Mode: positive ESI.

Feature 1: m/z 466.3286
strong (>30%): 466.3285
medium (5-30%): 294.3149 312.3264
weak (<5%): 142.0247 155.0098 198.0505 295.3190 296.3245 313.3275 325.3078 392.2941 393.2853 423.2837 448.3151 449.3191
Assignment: Likely formula C23H48NO6P ([M+H]+, ion C23H49NO6P+). Observed at 8.6 min.
Ranked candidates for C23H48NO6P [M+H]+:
  CCCCCCCCC=CCCCCCCCCNCCOP(=O)(O)OCC(O)CO (in silico) 9%
  other 91%
Assigned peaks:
  155.0098 C3H8O5P+
  294.3149 C20H40N+
  312.3264 C20H42NO+
  423.2837 C21H44O6P+ (C2H5N lost)
  448.3151 C23H47NO5P+ (H2O lost)
  466.3285 precursor

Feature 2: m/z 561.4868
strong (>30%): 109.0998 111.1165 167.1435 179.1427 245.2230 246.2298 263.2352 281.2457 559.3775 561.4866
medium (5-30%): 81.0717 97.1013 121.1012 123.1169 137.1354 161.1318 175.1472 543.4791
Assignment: Composition C36H65O4+; not identified further. Class: Fatty Acyls. Observed at 9.9 min.
Assigned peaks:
  97.1013 C7H13+
  111.1165 C8H15+
  121.1012 C9H13+
  123.1169 C9H15+
  161.1318 C12H17+
  175.1472 C13H19+
  179.1427 C12H19O+
  263.2352 C18H31O+
  281.2457 C18H33O2+
  561.4866 precursor

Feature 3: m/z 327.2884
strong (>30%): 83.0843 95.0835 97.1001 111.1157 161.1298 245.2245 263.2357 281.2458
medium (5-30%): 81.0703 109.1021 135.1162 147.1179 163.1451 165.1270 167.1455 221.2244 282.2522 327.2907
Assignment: Composition C20H39O3+; not identified further. Class: Fatty Acyls. Observed at 9.6 min.
Assigned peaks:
  81.0703 C6H9+
  83.0843 C6H11+
  97.1001 C7H13+
  111.1157 C8H15+
  135.1162 C10H15+
  165.1270 C11H17O+
  245.2245 C18H29+ (C2H10O3 lost)
  263.2357 C18H31O+ (C2H8O2 lost)
  281.2458 C18H33O2+ (C2H6O lost)
  327.2907 precursor

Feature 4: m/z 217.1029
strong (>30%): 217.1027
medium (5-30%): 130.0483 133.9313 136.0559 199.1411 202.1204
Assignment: Unknown. Observed at 10.9 min.

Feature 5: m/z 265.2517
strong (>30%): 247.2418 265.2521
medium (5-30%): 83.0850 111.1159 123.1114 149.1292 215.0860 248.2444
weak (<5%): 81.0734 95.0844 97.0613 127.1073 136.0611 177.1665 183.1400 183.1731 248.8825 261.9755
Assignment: Composition C18H33O+; not identified further. Observed at 10.4 min.
Assigned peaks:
  83.0850 C6H11+
  95.0844 C7H11+
  111.1159 C8H15+
  183.1731 C12H23O+ (C6H10 lost)
  247.2418 C18H31+ (H2O lost)
  265.2521 precursor

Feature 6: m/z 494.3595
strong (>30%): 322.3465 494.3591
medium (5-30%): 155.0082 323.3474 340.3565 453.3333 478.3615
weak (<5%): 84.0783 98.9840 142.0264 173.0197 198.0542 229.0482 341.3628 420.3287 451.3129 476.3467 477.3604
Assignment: [M+H]+ of C25H52NO6P. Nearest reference: LPE O-20:1; the fit is partial. Compound class: ether lysophosphatidylethanolamine. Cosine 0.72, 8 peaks. Observed at 9.5 min.
Assigned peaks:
  322.3465 C22H44N+
  340.3565 C22H46NO+
  476.3467 C25H51NO5P+ (H2O lost)
  494.3591 precursor

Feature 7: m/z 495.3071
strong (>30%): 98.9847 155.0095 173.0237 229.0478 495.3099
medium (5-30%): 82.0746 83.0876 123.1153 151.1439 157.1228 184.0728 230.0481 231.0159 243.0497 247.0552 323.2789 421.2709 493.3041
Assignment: No confident match or formula. Observed at 8.6 min.

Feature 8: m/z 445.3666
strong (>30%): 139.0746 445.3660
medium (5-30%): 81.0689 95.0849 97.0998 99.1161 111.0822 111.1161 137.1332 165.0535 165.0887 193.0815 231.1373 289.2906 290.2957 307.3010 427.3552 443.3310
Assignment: Composition C29H49O3+; not identified further. Observed at 12.3 min.
Assigned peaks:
  81.0689 C6H9+
  95.0849 C7H11+
  97.0998 C7H13+
  99.1161 C7H15+
  111.1161 C8H15+
  139.0746 C8H11O2+
  165.0535 C9H9O3+
  231.1373 C15H19O2+
  427.3552 C29H47O2+ (H2O lost)
  445.3660 precursor

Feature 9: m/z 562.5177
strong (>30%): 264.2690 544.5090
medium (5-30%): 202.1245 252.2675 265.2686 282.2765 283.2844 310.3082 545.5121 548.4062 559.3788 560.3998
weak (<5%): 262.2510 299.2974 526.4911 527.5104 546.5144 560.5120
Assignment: Level 3: Cer 18:1;O2/18:2 | C36H67NO3 | [M+H]+. Double-bond positions are not determined. Observed at 13.3 min.
Assigned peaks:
  252.2675 C17H34N+
  310.3082 C20H40NO+
  544.5090 C36H66NO2+ (H2O lost)

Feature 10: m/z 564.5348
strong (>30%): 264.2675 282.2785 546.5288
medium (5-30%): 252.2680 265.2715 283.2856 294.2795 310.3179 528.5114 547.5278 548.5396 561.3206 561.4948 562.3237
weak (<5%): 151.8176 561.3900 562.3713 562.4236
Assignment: ceramide; Cer 18:1;O2/18:1; C36H69NO3; [M+H]+. Observed at 14.0 min.
Assigned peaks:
  252.2680 C17H34N+
  264.2675 C18H34N+
  282.2785 C18H36NO+
  294.2795 C19H36NO+
  528.5114 C36H66NO+ (2 H2O lost)

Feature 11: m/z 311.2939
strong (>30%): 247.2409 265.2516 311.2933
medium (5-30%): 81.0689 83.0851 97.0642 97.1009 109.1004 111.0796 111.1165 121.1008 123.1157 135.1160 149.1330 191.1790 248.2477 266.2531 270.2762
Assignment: Composition C20H39O2+; not identified further. Observed at 10.4 min.
Assigned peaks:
  81.0689 C6H9+
  83.0851 C6H11+
  97.0642 C6H9O+
  97.1009 C7H13+
  109.1004 C8H13+
  111.0796 C7H11O+
  111.1165 C8H15+
  121.1008 C9H13+
  123.1157 C9H15+
  135.1160 C10H15+
  247.2409 C18H31+ (C2H8O2 lost)
  265.2516 C18H33O+ (C2H6O lost)
  311.2933 precursor

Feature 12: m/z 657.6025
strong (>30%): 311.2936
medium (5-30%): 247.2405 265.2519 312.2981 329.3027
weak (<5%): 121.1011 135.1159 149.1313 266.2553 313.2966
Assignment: Composition C40H81O6+; not identified further. Class: Fatty Acyls. Observed at 10.4 min.
Assigned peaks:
  247.2405 C18H31+
  265.2519 C18H33O+
  311.2936 C20H39O2+
  329.3027 C20H41O3+

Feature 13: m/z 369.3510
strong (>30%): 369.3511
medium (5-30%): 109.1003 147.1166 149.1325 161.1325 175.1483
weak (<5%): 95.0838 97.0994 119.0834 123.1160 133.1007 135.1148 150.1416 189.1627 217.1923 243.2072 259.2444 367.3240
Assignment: Composition C27H45+; not identified further. Class: Steroids and steroid derivatives. Observed at 13.3 min.
Assigned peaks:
  109.1003 C8H13+
  123.1160 C9H15+
  133.1007 C10H13+
  147.1166 C11H15+
  149.1325 C11H17+
  161.1325 C12H17+
  175.1483 C13H19+
  189.1627 C14H21+
  369.3511 precursor

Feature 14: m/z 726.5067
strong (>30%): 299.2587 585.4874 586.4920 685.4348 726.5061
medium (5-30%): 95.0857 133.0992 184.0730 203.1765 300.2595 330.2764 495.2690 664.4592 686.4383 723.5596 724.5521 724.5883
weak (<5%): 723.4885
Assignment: Composition C40H73NO8P+; not identified further. Observed at 12.6 min.
Assigned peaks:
  95.0857 C7H11+
  184.0730 C5H15NO4P+
  299.2587 C21H33N+•
  330.2764 C22H36NO+
  585.4874 C38H65O4+
  726.5061 precursor

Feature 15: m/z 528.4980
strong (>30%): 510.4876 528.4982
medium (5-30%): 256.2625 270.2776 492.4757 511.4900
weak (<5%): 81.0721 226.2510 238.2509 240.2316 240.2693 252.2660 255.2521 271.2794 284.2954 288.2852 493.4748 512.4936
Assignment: Likely formula C32H65NO4 ([M+H]+, ion C32H66NO4+). Class: Sphingolipids. Observed at 12.4 min.
Assigned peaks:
  226.2510 C15H32N+
  238.2509 C16H32N+
  240.2316 C15H30NO+
  256.2625 C16H34NO+
  270.2776 C17H36NO+
  492.4757 C32H62NO2+ (2 H2O lost)
  510.4876 C32H64NO3+ (H2O lost)
  528.4982 precursor

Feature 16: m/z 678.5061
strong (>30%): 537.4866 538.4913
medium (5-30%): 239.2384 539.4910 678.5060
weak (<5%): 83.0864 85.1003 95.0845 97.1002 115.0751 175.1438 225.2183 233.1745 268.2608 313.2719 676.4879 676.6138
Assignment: Fragments are those of a phosphatidylethanolamine. Mass fits PE 31:0, C36H72NO8P, as [M+H]+. Sum composition; the individual chains are not resolved. Observed at 13.6 min.
Assigned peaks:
  85.1003 C6H13+
  537.4866 C34H65O4+
  678.5060 precursor

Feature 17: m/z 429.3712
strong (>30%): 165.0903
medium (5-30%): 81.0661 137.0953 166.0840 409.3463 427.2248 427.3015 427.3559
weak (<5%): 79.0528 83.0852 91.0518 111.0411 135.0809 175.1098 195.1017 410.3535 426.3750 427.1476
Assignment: Composition C29H49O2+; not identified further. Observed at 11.1 min.
Assigned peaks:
  83.0852 C6H11+
  135.0809 C9H11O+
  137.0953 C9H13O+
  165.0903 C10H13O2+

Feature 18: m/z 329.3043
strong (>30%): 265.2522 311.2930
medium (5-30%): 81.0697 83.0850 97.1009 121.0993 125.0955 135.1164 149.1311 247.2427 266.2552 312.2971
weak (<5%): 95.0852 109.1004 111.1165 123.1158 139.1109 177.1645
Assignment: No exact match. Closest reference: Methyl 12-hydroxyoctadecanoate, CCCCCCC(O)CCCCCCCCCCC(=O)OC ([M+H]+ 315.2894), shifted by +14.0157 (+CH2). So [M+H]+ of C20H40O3. Likely change: one more CH2 (methylated form or homolog). The formula is firmer than the structure. Observed at 10.4 min.
Assigned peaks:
  81.0697 C6H9+
  83.0850 C6H11+
  95.0852 C7H11+
  97.1009 C7H13+
  109.1004 C8H13+
  111.1165 C8H15+
  123.1158 C9H15+
  125.0955 C8H13O+
  135.1164 C10H15+
  139.1109 C9H15O+
  149.1311 C11H17+
  265.2522 C18H33O+ (C2H8O2 lost)
  311.2930 C20H39O2+ (H2O lost)

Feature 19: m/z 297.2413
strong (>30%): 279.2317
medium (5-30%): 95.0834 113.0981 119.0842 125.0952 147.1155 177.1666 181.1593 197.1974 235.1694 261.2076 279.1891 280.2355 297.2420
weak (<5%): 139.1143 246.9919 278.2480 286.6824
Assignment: Composition C18H33O3+; not identified further. Observed at 8.3 min.
Assigned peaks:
  119.0842 C9H11+
  125.0952 C8H13O+
  147.1155 C11H15+
  235.1694 C15H23O2+ (C3H10O lost)
  279.2317 C18H31O2+ (H2O lost)
  297.2420 precursor

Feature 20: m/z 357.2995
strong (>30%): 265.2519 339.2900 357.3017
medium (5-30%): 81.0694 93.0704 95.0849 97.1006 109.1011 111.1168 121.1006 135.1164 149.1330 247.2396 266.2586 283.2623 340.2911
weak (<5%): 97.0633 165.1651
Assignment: Composition C21H41O4+; not identified further. Observed at 9.7 min.
Assigned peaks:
  81.0694 C6H9+
  93.0704 C7H9+
  95.0849 C7H11+
  97.1006 C7H13+
  109.1011 C8H13+
  111.1168 C8H15+
  121.1006 C9H13+
  135.1164 C10H15+
  265.2519 C18H33O+ (C3H8O3 lost)
  283.2623 C18H35O2+ (C3H6O2 lost)
  357.3017 precursor

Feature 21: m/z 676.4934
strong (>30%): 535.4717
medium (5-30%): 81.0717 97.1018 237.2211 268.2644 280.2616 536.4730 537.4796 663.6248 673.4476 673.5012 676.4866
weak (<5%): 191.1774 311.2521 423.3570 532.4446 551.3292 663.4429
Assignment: Lipid: PE 31:1 (C36H70NO8P, [M+H]+). Observed at 12.4 min.
Assigned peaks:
  97.1018 C7H13+
  237.2211 C16H29O+
  280.2616 C18H34NO+
  423.3570 C23H52O4P+
  532.4446 C30H63NO4P+
  535.4717 C34H63O4+
  676.4866 precursor

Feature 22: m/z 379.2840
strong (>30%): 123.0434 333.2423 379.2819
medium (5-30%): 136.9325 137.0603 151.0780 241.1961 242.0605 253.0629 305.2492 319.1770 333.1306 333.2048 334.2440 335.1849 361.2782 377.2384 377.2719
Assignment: Composition C23H39O4+; not identified further. Observed at 9.2 min.
Assigned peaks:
  123.0434 C7H7O2+
  333.2423 C21H33O3+ (C2H6O lost)
  379.2819 precursor

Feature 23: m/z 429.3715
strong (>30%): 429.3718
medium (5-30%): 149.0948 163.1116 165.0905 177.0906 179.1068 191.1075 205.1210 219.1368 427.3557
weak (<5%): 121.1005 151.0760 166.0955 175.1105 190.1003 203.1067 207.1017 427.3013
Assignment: Composition C29H49O2+; not identified further. Observed at 12.7 min.
Assigned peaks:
  121.1005 C9H13+
  149.0948 C10H13O+
  163.1116 C11H15O+
  165.0905 C10H13O2+
  175.1105 C12H15O+
  177.0906 C11H13O2+
  179.1068 C11H15O2+
  203.1067 C13H15O2+
  205.1210 C13H17O2+
  219.1368 C14H19O2+
  429.3718 precursor

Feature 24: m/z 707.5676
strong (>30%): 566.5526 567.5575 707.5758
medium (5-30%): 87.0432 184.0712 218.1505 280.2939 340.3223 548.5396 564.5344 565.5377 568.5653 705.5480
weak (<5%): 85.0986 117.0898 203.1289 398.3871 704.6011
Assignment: Composition C38H80N2O7P+; not identified further. Class: Organic phosphoric acids and derivatives. Observed at 12.2 min.
Assigned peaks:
  87.0432 C4H7O2+
  117.0898 C6H13O2+
  548.5396 C36H70NO2+
  564.5344 C36H70NO3+
  568.5653 C36H74NO3+

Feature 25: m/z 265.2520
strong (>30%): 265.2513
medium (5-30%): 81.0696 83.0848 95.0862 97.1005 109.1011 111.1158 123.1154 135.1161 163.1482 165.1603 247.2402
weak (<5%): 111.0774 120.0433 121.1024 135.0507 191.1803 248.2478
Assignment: Composition C18H33O+; not identified further. Class: Fatty Acyls. Observed at 8.5 min.
Assigned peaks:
  81.0696 C6H9+
  83.0848 C6H11+
  97.1005 C7H13+
  109.1011 C8H13+
  111.1158 C8H15+
  123.1154 C9H15+
  135.1161 C10H15+
  163.1482 C12H19+
  247.2402 C18H31+ (H2O lost)
  265.2513 precursor

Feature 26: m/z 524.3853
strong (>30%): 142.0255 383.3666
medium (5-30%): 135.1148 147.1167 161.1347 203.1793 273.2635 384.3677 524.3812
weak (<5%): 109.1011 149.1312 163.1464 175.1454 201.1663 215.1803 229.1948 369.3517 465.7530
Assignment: Likely formula C30H54NO4P ([M+H]+, ion C30H55NO4P+). Class: Steroids and steroid derivatives. Observed at 9.5 min.
Ranked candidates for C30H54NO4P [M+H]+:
  CC(C)C(C)CCC(C)C1CCC2C3CC=C4CC(OP(=O)(O)OCCN)CCC4(C)C3CCC12C (in silico) 9%
  CC(C)CCCCC(C)C1CCC2C3CC=C4CC(OP(=O)(O)OCCN)CCC4(C)C3CCC12C (in silico) 4%
  other 87%
Assigned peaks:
  142.0255 C2H9NO4P+
  147.1167 C11H15+
  149.1312 C11H17+
  203.1793 C15H23+
  383.3666 C28H47+
  524.3812 precursor

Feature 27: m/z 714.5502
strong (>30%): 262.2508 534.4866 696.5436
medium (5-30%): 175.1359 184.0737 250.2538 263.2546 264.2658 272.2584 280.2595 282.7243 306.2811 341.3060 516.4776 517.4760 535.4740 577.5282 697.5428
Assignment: Composition C40H76NO9+; not identified further. Class: Sphingolipids. Observed at 12.0 min.
Assigned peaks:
  175.1359 C12H17N+•
  262.2508 C18H32N+
  272.2584 C16H34NO2+
  341.3060 C24H39N+•
  516.4776 C34H62NO2+
  517.4760 C38H61+
  534.4866 C34H64NO3+
  535.4740 C37H61NO+•
  697.5428 C40H75NO8+•

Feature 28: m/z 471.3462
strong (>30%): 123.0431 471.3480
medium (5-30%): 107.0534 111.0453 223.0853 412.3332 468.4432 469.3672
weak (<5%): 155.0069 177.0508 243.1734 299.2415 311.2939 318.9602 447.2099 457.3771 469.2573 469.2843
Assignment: Composition C30H47O4+; not identified further. Observed at 9.6 min.
Assigned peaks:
  123.0431 C7H7O2+
  243.1734 C17H23O+
  311.2939 C20H39O2+
  412.3332 C28H44O2+•
  471.3480 precursor

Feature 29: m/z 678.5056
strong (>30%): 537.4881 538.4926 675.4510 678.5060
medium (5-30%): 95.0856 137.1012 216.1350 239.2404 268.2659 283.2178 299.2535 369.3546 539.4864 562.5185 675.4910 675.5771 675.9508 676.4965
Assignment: Fragments are those of a phosphatidylethanolamine. Mass fits PE 31:0, C36H72NO8P, as [M+H]+. Only the total of carbons and double bonds is known. Observed at 14.2 min.
Assigned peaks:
  95.0856 C7H11+
  537.4881 C34H65O4+
  678.5060 precursor

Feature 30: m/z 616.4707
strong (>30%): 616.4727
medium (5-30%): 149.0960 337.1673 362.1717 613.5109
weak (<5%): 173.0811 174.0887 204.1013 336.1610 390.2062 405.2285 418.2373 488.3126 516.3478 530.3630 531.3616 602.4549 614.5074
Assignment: No annotation. Observed at 13.4 min.

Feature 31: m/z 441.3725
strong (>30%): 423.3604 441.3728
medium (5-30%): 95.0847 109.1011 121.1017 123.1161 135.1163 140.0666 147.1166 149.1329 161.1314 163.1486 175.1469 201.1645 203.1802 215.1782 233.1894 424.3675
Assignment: Composition C30H49O2+; not identified further. Class: Prenol lipids. Observed at 8.5 min.
Assigned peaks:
  95.0847 C7H11+
  109.1011 C8H13+
  121.1017 C9H13+
  123.1161 C9H15+
  135.1163 C10H15+
  147.1166 C11H15+
  161.1314 C12H17+
  175.1469 C13H19+
  215.1782 C16H23+
  233.1894 C16H25O+
  423.3604 C30H47O+ (H2O lost)
  424.3675 C30H48O+•
  441.3728 precursor

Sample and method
Source: Mus musculus
Acquired on: maXis
Study: CalTech murine model autism study
Keywords: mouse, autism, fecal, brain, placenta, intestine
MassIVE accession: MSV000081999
